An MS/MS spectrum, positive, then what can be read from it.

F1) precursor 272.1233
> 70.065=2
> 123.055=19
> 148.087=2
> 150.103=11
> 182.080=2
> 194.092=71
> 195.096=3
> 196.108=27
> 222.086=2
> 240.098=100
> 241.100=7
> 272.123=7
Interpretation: Tentative composition C11H18N3O5+. Elutes at 0.4 min.
Assigned peaks: 123.055 = C6H7N2O+; 150.103 = C8H12N3+; 194.092 = C9H12N3O2+; 196.108 = C9H14N3O2+; 240.098 = C10H14N3O4+; 272.123 = precursor
Structure candidates for C11H17N3O5 [M+H]+, most likely first: COC(C)C(NC(Cc1cnc[nH]1)C(=O)O)C(=O)O (in silico) (14%); none of these (86%)

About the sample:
Species: Mus musculus
MS platform: Q Exactive
Preparation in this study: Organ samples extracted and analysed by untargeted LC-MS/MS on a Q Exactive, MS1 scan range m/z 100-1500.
This injection: sex: female; material: heart
Study: ABX 3D Mouse Plates 22-28
MassIVE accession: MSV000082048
